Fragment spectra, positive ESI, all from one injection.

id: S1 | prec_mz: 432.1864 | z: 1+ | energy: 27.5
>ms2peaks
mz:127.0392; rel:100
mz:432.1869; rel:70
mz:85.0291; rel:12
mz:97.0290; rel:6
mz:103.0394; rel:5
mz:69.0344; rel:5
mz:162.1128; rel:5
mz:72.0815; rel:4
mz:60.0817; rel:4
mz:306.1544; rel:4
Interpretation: Composition C19H30NO10+; not identified further. Confidence 0.96.
Assigned peaks: 69.0344 = C4H5O+; 85.0291 = C4H5O2+; 97.0290 = C5H5O2+; 103.0394 = C4H7O3+; 127.0392 = C6H7O3+; 162.1128 = C7H16NO3+; 432.1869 = C19H30NO10+ (precursor)

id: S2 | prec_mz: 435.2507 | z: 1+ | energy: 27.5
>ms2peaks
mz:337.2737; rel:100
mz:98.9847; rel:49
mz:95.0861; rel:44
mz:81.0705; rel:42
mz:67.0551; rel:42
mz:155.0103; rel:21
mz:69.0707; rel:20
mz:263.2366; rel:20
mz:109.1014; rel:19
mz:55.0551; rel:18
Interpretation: Ion C21H40O7P+, likely [M+H]+ of C21H39O7P; structure open. Class: Glycerophospholipids. Confidence 0.93.
Assigned peaks: 55.0551 = C4H7+; 67.0551 = C5H7+; 69.0707 = C5H9+; 81.0705 = C6H9+; 95.0861 = C7H11+; 98.9847 = H4O4P+; 109.1014 = C8H13+; 155.0103 = C3H8O5P+; 263.2366 = C18H31O+; 337.2737 = C21H37O3+

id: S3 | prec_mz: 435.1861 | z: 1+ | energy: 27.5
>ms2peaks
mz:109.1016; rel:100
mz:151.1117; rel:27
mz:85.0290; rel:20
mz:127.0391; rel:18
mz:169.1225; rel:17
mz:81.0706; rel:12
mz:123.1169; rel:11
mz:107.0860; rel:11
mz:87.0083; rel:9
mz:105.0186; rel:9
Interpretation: Ion C19H31O11+, likely [M+H]+ of C19H30O11; structure open. Confidence 0.85.
Assigned peaks: 81.0706 = C6H9+; 85.0290 = C4H5O2+; 87.0083 = C3H3O3+; 105.0186 = C3H5O4+; 107.0860 = C8H11+; 109.1016 = C8H13+; 123.1169 = C9H15+; 127.0391 = C6H7O3+; 151.1117 = C10H15O+; 169.1225 = C10H17O2+

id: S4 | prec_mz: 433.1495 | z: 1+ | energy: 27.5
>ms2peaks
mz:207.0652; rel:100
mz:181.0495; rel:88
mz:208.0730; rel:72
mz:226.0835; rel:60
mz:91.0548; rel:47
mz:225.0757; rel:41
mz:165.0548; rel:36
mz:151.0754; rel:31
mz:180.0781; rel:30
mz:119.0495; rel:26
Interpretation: Ion C22H25O9+, likely [M+H]+ of C22H24O9; structure open. Class: Organooxygen compounds. Confidence 0.88.
Structure candidates for C22H24O9 [M+H]+, most likely first: COc1cc(C(=O)C(CO)Oc2c(OC)cc(C=CC=O)cc2OC)cc(OC)c1O (in silico): 16%; COc1cc(C(C)=O)ccc1OC(CO)C(=O)c1cc(OC)c(OC(C)=O)c(OC)c1: 6%; none of these: 78%
Assigned peaks: 91.0548 = C7H7+; 119.0495 = C8H7O+; 151.0754 = C9H11O2+; 165.0548 = C9H9O3+; 180.0781 = C10H12O3+•; 181.0495 = C9H9O4+; 207.0652 = C11H11O4+; 208.0730 = C11H12O4+•; 225.0757 = C11H13O5+; 226.0835 = C11H14O5+•

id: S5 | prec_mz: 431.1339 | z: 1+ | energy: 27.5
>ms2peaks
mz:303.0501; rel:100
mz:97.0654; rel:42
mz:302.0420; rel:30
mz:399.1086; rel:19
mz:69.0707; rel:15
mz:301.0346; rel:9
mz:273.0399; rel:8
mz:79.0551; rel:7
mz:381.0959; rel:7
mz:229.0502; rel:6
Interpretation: Ion C22H23O9+, likely [M+H]+ of C22H22O9; structure open. Confidence 0.95.
Assigned peaks: 69.0707 = C5H9+; 79.0551 = C6H7+; 97.0654 = C6H9O+; 229.0502 = C13H9O4+; 273.0399 = C14H9O6+; 301.0346 = C15H9O7+; 302.0420 = C15H10O7+•; 303.0501 = C15H11O7+; 399.1086 = C21H19O8+

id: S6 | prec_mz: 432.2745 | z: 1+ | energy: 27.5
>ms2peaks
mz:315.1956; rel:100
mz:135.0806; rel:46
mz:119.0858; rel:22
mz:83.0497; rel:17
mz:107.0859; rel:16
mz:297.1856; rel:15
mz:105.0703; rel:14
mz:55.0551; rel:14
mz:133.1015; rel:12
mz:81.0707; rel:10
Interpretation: Composition C25H38NO5+; not identified further. Class: Prenol lipids. Confidence 0.99.
Assigned peaks: 55.0551 = C4H7+; 81.0707 = C6H9+; 83.0497 = C5H7O+; 105.0703 = C8H9+; 107.0859 = C8H11+; 119.0858 = C9H11+; 133.1015 = C10H13+; 135.0806 = C9H11O+; 297.1856 = C20H25O2+; 315.1956 = C20H27O3+

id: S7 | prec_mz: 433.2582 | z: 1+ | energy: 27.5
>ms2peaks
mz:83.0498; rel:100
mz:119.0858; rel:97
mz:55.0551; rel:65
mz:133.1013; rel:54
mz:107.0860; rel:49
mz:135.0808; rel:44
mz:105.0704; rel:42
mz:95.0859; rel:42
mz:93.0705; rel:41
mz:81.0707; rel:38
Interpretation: Composition C25H37O6+; not identified further. Class: Prenol lipids. Confidence 1.00.
Assigned peaks: 55.0551 = C4H7+; 81.0707 = C6H9+; 83.0498 = C5H7O+; 93.0705 = C7H9+; 95.0859 = C7H11+; 105.0704 = C8H9+; 107.0860 = C8H11+; 119.0858 = C9H11+; 133.1013 = C10H13+; 135.0808 = C9H11O+

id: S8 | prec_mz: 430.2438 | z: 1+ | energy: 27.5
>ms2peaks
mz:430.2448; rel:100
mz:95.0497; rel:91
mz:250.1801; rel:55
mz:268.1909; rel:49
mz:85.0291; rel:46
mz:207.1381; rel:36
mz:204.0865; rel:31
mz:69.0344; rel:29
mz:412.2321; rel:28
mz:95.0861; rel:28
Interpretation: Composition C21H36NO8+; not identified further. Confidence 0.99.
Assigned peaks: 69.0344 = C4H5O+; 85.0291 = C4H5O2+; 95.0497 = C6H7O+; 95.0861 = C7H11+; 204.0865 = C8H14NO5+; 207.1381 = C13H19O2+; 250.1801 = C15H24NO2+; 268.1909 = C15H26NO3+; 430.2448 = C21H36NO8+ (precursor)

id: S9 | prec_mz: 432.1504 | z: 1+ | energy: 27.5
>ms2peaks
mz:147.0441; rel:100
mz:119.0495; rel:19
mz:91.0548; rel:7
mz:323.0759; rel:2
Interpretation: Ion C18H26NO11+, likely [M+NH4]+ of C18H22O11; structure open. Confidence 1.00.
Assigned peaks: 91.0548 = C7H7+; 119.0495 = C8H7O+; 147.0441 = C9H7O2+

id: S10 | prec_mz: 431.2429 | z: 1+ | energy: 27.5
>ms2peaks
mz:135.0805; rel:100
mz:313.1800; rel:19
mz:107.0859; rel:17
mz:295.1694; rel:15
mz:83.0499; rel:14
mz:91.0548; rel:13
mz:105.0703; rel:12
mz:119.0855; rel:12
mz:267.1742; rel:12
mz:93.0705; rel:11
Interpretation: Ion C25H35O6+, likely [M+H]+ of C25H34O6; structure open. Class: Prenol lipids. Confidence 0.80.
Assigned peaks: 83.0499 = C5H7O+; 91.0548 = C7H7+; 93.0705 = C7H9+; 105.0703 = C8H9+; 107.0859 = C8H11+; 119.0855 = C9H11+; 135.0805 = C9H11O+; 267.1742 = C19H23O+; 295.1694 = C20H23O2+; 313.1800 = C20H25O3+

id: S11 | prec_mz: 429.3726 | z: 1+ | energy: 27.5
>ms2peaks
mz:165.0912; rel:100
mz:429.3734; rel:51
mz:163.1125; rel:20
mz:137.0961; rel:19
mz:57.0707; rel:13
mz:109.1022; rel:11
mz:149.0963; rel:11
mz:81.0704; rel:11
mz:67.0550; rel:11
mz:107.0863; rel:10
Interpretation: Composition C29H49O2+; not identified further. Class: Prenol lipids. Confidence 0.98.
Assigned peaks: 57.0707 = C4H9+; 67.0550 = C5H7+; 81.0704 = C6H9+; 107.0863 = C8H11+; 109.1022 = C8H13+; 137.0961 = C9H13O+; 149.0963 = C10H13O+; 163.1125 = C11H15O+; 165.0912 = C10H13O2+; 429.3734 = C29H49O2+ (precursor)

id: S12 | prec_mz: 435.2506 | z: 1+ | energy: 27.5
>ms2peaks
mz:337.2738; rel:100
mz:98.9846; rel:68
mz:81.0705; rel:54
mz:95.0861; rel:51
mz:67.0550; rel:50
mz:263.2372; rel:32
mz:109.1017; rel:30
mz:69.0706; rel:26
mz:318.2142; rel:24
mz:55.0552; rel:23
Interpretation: Ion C21H40O7P+, likely [M+H]+ of C21H39O7P; structure open. Class: Glycerophospholipids. Confidence 0.93.
Assigned peaks: 55.0552 = C4H7+; 67.0550 = C5H7+; 69.0706 = C5H9+; 81.0705 = C6H9+; 95.0861 = C7H11+; 98.9846 = H4O4P+; 109.1017 = C8H13+; 263.2372 = C18H31O+; 337.2738 = C21H37O3+

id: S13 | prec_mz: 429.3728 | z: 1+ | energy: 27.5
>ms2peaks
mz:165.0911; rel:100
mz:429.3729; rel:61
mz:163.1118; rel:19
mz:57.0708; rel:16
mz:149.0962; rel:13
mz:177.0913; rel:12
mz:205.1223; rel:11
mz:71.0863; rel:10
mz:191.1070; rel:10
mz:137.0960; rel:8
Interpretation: Composition C29H49O2+; not identified further. Class: Prenol lipids. Confidence 0.99.
Structure candidates, most likely first: Cc1c(C)c2c(c(C)c1O)C=CC(C)(CCCC(C)CCCC(C)CCCC(C)C)O2 as [M+H]+: 12%; Tocopherylquinone, CC1=C(C)C(=O)C(CCC(C)(O)CCCC(C)CCCC(C)CCCC(C)C)=C(C)C1=O as [M+H-H2O]+: 9%; Cc1c(C)c2c(c(C)c1O)CCC(C)(CCCC(C)CCCC(C)CCCC(C)(C)O)O2 as [M+H-H2O]+: 4%; 13-hydroxy-alpha-tocopherol, Cc1c(C)c2c(c(C)c1O)CCC(C)(CCCC(C)CCCC(C)CCCC(C)CO)O2 as [M+H-H2O]+: 3%; none of these: 72%
Assigned peaks: 57.0708 = C4H9+; 71.0863 = C5H11+; 137.0960 = C9H13O+; 149.0962 = C10H13O+; 163.1118 = C11H15O+; 165.0911 = C10H13O2+; 177.0913 = C11H13O2+; 191.1070 = C12H15O2+; 205.1223 = C13H17O2+; 429.3729 = C29H49O2+ (precursor)

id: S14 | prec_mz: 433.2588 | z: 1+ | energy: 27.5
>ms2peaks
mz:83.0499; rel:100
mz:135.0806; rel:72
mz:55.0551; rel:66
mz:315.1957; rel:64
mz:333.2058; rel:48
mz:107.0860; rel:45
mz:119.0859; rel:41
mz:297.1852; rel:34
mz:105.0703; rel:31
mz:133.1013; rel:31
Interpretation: Composition C25H37O6+; not identified further. Class: Prenol lipids. Confidence 1.00.
Assigned peaks: 55.0551 = C4H7+; 83.0499 = C5H7O+; 105.0703 = C8H9+; 107.0860 = C8H11+; 119.0859 = C9H11+; 133.1013 = C10H13+; 135.0806 = C9H11O+; 297.1852 = C20H25O2+; 315.1957 = C20H27O3+; 333.2058 = C20H29O4+

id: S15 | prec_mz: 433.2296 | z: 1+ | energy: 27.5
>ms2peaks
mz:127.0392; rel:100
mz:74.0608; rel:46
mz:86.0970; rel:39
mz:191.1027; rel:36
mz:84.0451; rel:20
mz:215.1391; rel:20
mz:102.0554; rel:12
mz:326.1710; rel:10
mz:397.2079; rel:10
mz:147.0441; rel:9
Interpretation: Ion C18H33N4O8+, likely [M+H]+ of C18H32N4O8; structure open. Confidence 0.95.
Assigned peaks: 74.0608 = C3H8NO+; 84.0451 = C4H6NO+; 86.0970 = C5H12N+; 102.0554 = C4H8NO2+; 127.0392 = C6H7O3+; 147.0441 = C9H7O2+; 191.1027 = C7H15N2O4+; 215.1391 = C10H19N2O3+; 326.1710 = C15H24N3O5+; 397.2079 = C18H29N4O6+

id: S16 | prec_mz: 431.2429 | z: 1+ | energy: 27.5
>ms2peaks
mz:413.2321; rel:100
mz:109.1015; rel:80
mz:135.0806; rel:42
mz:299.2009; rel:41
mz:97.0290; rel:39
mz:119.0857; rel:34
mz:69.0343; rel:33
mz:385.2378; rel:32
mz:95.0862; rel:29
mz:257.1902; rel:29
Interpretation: Composition C25H35O6+; not identified further. Confidence 0.99.
Assigned peaks: 69.0343 = C4H5O+; 95.0862 = C7H11+; 97.0290 = C5H5O2+; 109.1015 = C8H13+; 119.0857 = C9H11+; 135.0806 = C9H11O+; 257.1902 = C18H25O+; 299.2009 = C20H27O2+; 385.2378 = C24H33O4+; 413.2321 = C25H33O5+

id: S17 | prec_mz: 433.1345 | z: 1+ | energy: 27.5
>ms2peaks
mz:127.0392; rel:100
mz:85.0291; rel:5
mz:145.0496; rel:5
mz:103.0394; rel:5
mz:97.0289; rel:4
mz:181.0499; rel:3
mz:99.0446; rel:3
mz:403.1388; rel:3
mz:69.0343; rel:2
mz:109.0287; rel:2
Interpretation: Ion C18H25O12+, likely [M+H]+ of C18H24O12; structure open. Class: Saccharolipids. Confidence 0.97.
Structure candidates for C18H24O12 [M+H]+, most likely first: Licoagroside B, Cc1occc(=O)c1OC1OC(COC(=O)CC(C)(O)CC(=O)O)C(O)C(O)C1O: 30%; none of these: 70%
Assigned peaks: 85.0291 = C4H5O2+; 103.0394 = C4H7O3+; 127.0392 = C6H7O3+; 145.0496 = C6H9O4+

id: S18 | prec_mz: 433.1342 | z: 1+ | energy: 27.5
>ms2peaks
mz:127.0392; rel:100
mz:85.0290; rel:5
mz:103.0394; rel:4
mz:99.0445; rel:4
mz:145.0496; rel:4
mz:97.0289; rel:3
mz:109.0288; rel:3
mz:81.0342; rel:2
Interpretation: Ion C18H25O12+, likely [M+H]+ of C18H24O12; structure open. Class: Saccharolipids. Confidence 0.97.
Structure candidates for C18H24O12 [M+H]+, most likely first: Licoagroside B, Cc1occc(=O)c1OC1OC(COC(=O)CC(C)(O)CC(=O)O)C(O)C(O)C1O: 30%; none of these: 70%
Assigned peaks: 85.0290 = C4H5O2+; 99.0445 = C5H7O2+; 103.0394 = C4H7O3+; 127.0392 = C6H7O3+

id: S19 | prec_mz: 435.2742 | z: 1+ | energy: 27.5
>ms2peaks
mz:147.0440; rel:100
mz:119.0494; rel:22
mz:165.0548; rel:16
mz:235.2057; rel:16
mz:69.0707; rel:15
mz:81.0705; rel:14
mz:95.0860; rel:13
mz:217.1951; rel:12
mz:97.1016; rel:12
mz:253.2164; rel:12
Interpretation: Ion C25H39O6+, likely [M+H]+ of C25H38O6; structure open. Confidence 0.95.
Assigned peaks: 69.0707 = C5H9+; 81.0705 = C6H9+; 95.0860 = C7H11+; 97.1016 = C7H13+; 119.0494 = C8H7O+; 147.0440 = C9H7O2+; 165.0548 = C9H9O3+; 217.1951 = C16H25+; 235.2057 = C16H27O+; 253.2164 = C16H29O2+

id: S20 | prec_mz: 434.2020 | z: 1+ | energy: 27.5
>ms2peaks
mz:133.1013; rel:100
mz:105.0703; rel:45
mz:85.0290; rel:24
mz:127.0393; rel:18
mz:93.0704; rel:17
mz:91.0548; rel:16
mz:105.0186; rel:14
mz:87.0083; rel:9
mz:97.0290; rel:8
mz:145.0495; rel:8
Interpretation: Ion C19H32NO10+, likely [M+NH4]+ of C19H28O10; structure open. Confidence 1.00.
Assigned peaks: 85.0290 = C4H5O2+; 87.0083 = C3H3O3+; 91.0548 = C7H7+; 93.0704 = C7H9+; 97.0290 = C5H5O2+; 105.0186 = C3H5O4+; 105.0703 = C8H9+; 127.0393 = C6H7O3+; 133.1013 = C10H13+; 145.0495 = C6H9O4+

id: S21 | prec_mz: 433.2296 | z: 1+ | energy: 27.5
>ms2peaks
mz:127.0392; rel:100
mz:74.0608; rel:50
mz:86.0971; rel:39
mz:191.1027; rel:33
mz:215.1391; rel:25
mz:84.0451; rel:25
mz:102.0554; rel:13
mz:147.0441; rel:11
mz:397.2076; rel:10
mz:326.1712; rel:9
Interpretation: Ion C18H33N4O8+, likely [M+H]+ of C18H32N4O8; structure open. Confidence 0.95.
Assigned peaks: 74.0608 = C3H8NO+; 84.0451 = C4H6NO+; 86.0971 = C5H12N+; 102.0554 = C4H8NO2+; 127.0392 = C6H7O3+; 147.0441 = C9H7O2+; 191.1027 = C7H15N2O4+; 215.1391 = C10H19N2O3+; 326.1712 = C15H24N3O5+; 397.2076 = C18H29N4O6+

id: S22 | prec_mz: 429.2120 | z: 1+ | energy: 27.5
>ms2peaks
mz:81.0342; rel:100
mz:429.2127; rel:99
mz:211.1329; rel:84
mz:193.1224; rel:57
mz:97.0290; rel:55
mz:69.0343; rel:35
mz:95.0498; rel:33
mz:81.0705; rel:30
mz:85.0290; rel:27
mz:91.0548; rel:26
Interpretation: Composition C21H33O9+; not identified further. Confidence 0.99.
Assigned peaks: 69.0343 = C4H5O+; 81.0342 = C5H5O+; 81.0705 = C6H9+; 85.0290 = C4H5O2+; 91.0548 = C7H7+; 95.0498 = C6H7O+; 97.0290 = C5H5O2+; 193.1224 = C12H17O2+; 211.1329 = C12H19O3+; 429.2127 = C21H33O9+ (precursor)

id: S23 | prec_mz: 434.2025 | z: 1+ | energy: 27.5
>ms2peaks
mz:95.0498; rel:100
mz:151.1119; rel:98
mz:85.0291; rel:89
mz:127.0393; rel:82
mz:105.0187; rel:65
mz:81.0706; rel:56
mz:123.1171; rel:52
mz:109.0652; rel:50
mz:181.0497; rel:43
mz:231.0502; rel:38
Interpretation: Ion C19H32NO10+, likely [M+NH4]+ of C19H28O10; structure open. Class: Prenol lipids. Confidence 0.97.
Assigned peaks: 81.0706 = C6H9+; 85.0291 = C4H5O2+; 95.0498 = C6H7O+; 105.0187 = C3H5O4+; 109.0652 = C7H9O+; 123.1171 = C9H15+; 127.0393 = C6H7O3+; 151.1119 = C10H15O+; 181.0497 = C9H9O4+; 231.0502 = C9H11O7+

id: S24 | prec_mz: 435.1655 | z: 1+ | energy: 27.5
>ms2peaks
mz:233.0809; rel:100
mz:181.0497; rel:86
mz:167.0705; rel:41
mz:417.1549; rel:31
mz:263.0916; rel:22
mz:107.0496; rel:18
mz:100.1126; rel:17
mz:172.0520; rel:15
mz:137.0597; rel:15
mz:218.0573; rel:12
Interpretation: Ion C22H27O9+, likely [M+H]+ of C22H26O9; structure open. Class: Furanoid lignans. Confidence 0.96.
Structure candidates for C22H26O9 [M+H]+, most likely first: Ciwujiatone, COc1cc(C(=O)C2COC(c3cc(OC)c(O)c(OC)c3)C2CO)cc(OC)c1O: 45%; none of these: 55%
Assigned peaks: 107.0496 = C7H7O+; 137.0597 = C8H9O2+; 167.0705 = C9H11O3+; 172.0520 = C11H8O2+•; 181.0497 = C9H9O4+; 218.0573 = C12H10O4+•; 233.0809 = C13H13O4+; 263.0916 = C14H15O5+; 417.1549 = C22H25O8+

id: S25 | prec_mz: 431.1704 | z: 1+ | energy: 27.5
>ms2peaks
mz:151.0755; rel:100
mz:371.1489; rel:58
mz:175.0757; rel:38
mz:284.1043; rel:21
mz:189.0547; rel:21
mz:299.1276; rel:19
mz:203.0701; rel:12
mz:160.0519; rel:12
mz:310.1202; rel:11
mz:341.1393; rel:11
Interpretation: Ion formula probably C23H27O8+. Confidence 0.84.
Assigned peaks: 151.0755 = C9H11O2+; 160.0519 = C10H8O2+•; 175.0757 = C11H11O2+; 189.0547 = C11H9O3+; 203.0701 = C12H11O3+; 284.1043 = C17H16O4+•; 299.1276 = C18H19O4+; 310.1202 = C19H18O4+•; 341.1393 = C20H21O5+; 371.1489 = C21H23O6+

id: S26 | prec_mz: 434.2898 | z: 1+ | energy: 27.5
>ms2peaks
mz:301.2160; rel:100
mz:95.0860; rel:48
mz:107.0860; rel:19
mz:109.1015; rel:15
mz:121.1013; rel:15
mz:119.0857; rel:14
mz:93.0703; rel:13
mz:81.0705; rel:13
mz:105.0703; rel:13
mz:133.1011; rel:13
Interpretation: Ion C25H40NO5+, likely [M+NH4]+ of C25H36O5; structure open. Class: Prenol lipids. Confidence 0.97.
Assigned peaks: 81.0705 = C6H9+; 93.0703 = C7H9+; 95.0860 = C7H11+; 105.0703 = C8H9+; 107.0860 = C8H11+; 109.1015 = C8H13+; 119.0857 = C9H11+; 121.1013 = C9H13+; 133.1011 = C10H13+; 301.2160 = C20H29O2+

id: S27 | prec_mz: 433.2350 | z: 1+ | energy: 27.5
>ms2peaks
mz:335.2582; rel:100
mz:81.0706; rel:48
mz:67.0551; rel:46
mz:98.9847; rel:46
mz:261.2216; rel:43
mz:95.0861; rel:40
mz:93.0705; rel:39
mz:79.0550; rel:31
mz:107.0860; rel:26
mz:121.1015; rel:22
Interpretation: Ion C21H38O7P+, likely [M+H]+ of C21H37O7P; structure open. Class: Glycerophospholipids. Confidence 0.92.
Assigned peaks: 67.0551 = C5H7+; 79.0550 = C6H7+; 81.0706 = C6H9+; 93.0705 = C7H9+; 95.0861 = C7H11+; 98.9847 = H4O4P+; 107.0860 = C8H11+; 121.1015 = C9H13+; 261.2216 = C18H29O+; 335.2582 = C21H35O3+

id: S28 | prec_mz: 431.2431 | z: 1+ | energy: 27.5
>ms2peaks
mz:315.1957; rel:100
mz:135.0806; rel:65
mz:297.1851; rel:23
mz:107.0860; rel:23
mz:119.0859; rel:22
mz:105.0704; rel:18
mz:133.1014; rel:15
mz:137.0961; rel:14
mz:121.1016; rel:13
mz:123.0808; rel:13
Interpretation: Level 3: related to the [M+H-H2O]+ ion of Blinin, CC(=O)OCC12CCC(C)C(C)(CCC3=CC(=O)OC3)C1CC(O)C=C2CO, with +C3H4O (+56.0262 Da). That gives C25H35O6+. The formula is firmer than the structure.
Assigned peaks: 105.0704 = C8H9+; 107.0860 = C8H11+; 119.0859 = C9H11+; 121.1016 = C9H13+; 123.0808 = C8H11O+; 133.1014 = C10H13+; 135.0806 = C9H11O+; 137.0961 = C9H13O+; 297.1851 = C20H25O2+; 315.1957 = C20H27O3+

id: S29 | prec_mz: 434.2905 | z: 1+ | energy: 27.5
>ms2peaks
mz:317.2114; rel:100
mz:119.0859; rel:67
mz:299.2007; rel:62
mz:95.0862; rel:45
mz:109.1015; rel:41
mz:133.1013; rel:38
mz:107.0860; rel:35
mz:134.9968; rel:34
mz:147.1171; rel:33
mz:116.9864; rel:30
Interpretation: Ion C25H40NO5+, likely [M+NH4]+ of C25H36O5; structure open. Class: Prenol lipids. Confidence 0.95.
Assigned peaks: 95.0862 = C7H11+; 107.0860 = C8H11+; 109.1015 = C8H13+; 119.0859 = C9H11+; 133.1013 = C10H13+; 147.1171 = C11H15+; 299.2007 = C20H27O2+; 317.2114 = C20H29O3+

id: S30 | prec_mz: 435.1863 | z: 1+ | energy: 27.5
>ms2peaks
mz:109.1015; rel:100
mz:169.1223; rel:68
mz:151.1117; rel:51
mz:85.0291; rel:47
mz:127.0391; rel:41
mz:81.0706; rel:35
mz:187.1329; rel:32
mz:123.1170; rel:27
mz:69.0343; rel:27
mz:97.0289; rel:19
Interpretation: Ion C19H31O11+, likely [M+H]+ of C19H30O11; structure open. Confidence 0.85.
Assigned peaks: 69.0343 = C4H5O+; 81.0706 = C6H9+; 85.0291 = C4H5O2+; 97.0289 = C5H5O2+; 109.1015 = C8H13+; 123.1170 = C9H15+; 127.0391 = C6H7O3+; 151.1117 = C10H15O+; 169.1223 = C10H17O2+; 187.1329 = C10H19O3+

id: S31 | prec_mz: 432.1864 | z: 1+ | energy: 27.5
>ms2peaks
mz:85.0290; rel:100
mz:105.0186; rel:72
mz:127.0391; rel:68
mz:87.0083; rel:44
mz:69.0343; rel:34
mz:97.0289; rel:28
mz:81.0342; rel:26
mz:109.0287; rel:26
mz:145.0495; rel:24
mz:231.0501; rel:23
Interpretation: Level 3: C19H26O10 | [M+NH4]+ | Cc1cc(OC2OC(COC(=O)CC(=O)O)C(O)C(O)C2O)c(C(C)C)cc1O or isomer. Compound class: Prenol lipids.
Assigned peaks: 69.0343 = C4H5O+; 81.0342 = C5H5O+; 85.0290 = C4H5O2+; 87.0083 = C3H3O3+; 97.0289 = C5H5O2+; 105.0186 = C3H5O4+; 109.0287 = C6H5O2+; 127.0391 = C6H7O3+; 145.0495 = C6H9O4+; 231.0501 = C9H11O7+

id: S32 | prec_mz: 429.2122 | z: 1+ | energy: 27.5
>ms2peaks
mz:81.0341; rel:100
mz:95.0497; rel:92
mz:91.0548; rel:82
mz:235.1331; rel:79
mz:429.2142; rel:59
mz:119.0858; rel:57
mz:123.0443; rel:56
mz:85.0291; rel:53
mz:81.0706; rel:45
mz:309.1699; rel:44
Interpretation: Composition C21H33O9+; not identified further. Confidence 0.96.
Assigned peaks: 81.0341 = C5H5O+; 81.0706 = C6H9+; 85.0291 = C4H5O2+; 91.0548 = C7H7+; 95.0497 = C6H7O+; 119.0858 = C9H11+; 123.0443 = C7H7O2+; 235.1331 = C14H19O3+; 309.1699 = C17H25O5+; 429.2142 = C21H33O9+ (precursor)

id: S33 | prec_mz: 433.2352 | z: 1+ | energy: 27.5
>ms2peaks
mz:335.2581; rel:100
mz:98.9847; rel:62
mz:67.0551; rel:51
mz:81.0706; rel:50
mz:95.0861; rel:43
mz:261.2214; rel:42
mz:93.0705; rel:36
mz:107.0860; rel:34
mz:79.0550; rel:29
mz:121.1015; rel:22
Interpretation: Ion C21H38O7P+, likely [M+H]+ of C21H37O7P; structure open. Class: Glycerophospholipids. Confidence 0.92.
Assigned peaks: 67.0551 = C5H7+; 79.0550 = C6H7+; 81.0706 = C6H9+; 93.0705 = C7H9+; 95.0861 = C7H11+; 98.9847 = H4O4P+; 107.0860 = C8H11+; 121.1015 = C9H13+; 261.2214 = C18H29O+; 335.2581 = C21H35O3+

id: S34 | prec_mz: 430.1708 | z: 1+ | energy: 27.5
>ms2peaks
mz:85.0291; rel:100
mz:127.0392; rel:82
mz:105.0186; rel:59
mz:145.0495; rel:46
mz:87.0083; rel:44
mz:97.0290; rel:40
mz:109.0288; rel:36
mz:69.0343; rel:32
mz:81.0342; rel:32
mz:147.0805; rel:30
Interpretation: Level 3: related to the [M+NH4]+ ion of a known compound, Cc1cc(OC2OC(COC(=O)CC(=O)O)C(O)C(O)C2O)c(C(C)C)cc1O, with -H2 (-2.0157 Da). That gives C19H24O10 ([M+NH4]+). The formula is firmer than the structure.
Assigned peaks: 69.0343 = C4H5O+; 81.0342 = C5H5O+; 85.0291 = C4H5O2+; 87.0083 = C3H3O3+; 97.0290 = C5H5O2+; 105.0186 = C3H5O4+; 109.0288 = C6H5O2+; 127.0392 = C6H7O3+; 145.0495 = C6H9O4+; 147.0805 = C10H11O+

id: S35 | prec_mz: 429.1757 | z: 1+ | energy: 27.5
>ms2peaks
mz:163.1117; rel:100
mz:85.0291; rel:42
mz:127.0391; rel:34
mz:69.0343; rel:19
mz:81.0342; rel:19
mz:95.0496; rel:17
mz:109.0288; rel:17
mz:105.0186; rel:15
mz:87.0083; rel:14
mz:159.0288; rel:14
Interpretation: Ion C20H29O10+, likely [M+H]+ of C20H28O10; structure open. Confidence 0.93.
Assigned peaks: 69.0343 = C4H5O+; 81.0342 = C5H5O+; 85.0291 = C4H5O2+; 87.0083 = C3H3O3+; 95.0496 = C6H7O+; 105.0186 = C3H5O4+; 109.0288 = C6H5O2+; 127.0391 = C6H7O3+; 159.0288 = C6H7O5+; 163.1117 = C11H15O+

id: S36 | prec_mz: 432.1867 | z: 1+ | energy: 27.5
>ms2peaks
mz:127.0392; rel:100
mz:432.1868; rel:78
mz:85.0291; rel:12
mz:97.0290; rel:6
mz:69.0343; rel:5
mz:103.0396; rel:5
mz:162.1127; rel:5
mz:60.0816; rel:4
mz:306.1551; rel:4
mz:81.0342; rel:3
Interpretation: Composition C19H30NO10+; not identified further. Confidence 0.96.
Assigned peaks: 69.0343 = C4H5O+; 85.0291 = C4H5O2+; 97.0290 = C5H5O2+; 103.0396 = C4H7O3+; 127.0392 = C6H7O3+; 162.1127 = C7H16NO3+; 432.1868 = C19H30NO10+ (precursor)

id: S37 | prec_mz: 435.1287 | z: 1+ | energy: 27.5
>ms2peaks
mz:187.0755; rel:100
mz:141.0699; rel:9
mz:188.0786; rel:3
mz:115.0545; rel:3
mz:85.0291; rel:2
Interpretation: Composition C21H23O10+; not identified further. Confidence 0.90.
Assigned peaks: 141.0699 = C11H9+; 187.0755 = C12H11O2+

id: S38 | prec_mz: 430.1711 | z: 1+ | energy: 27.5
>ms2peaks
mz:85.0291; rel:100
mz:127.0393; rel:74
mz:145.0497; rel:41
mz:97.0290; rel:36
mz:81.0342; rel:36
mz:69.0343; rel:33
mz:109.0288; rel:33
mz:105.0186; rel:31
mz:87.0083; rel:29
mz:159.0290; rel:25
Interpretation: Ion C19H28NO10+, likely [M+NH4]+ of C19H24O10; structure open. Confidence 0.96.
Structure candidates for C19H24O10 [M+NH4]+, most likely first: C=CCc1ccc(OC2OC(COC(=O)CC(=O)O)C(O)C(O)C2O)c(OC)c1: 26%; none of these: 74%
Assigned peaks: 69.0343 = C4H5O+; 81.0342 = C5H5O+; 85.0291 = C4H5O2+; 87.0083 = C3H3O3+; 97.0290 = C5H5O2+; 105.0186 = C3H5O4+; 109.0288 = C6H5O2+; 127.0393 = C6H7O3+; 145.0497 = C6H9O4+; 159.0290 = C6H7O5+

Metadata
Source given for the study: Solidago canadensis
Mass spectrometer: Q Exactive
Dataset: Reference metabolome of Solidago canadensis, several tissues, redundant spectra removed
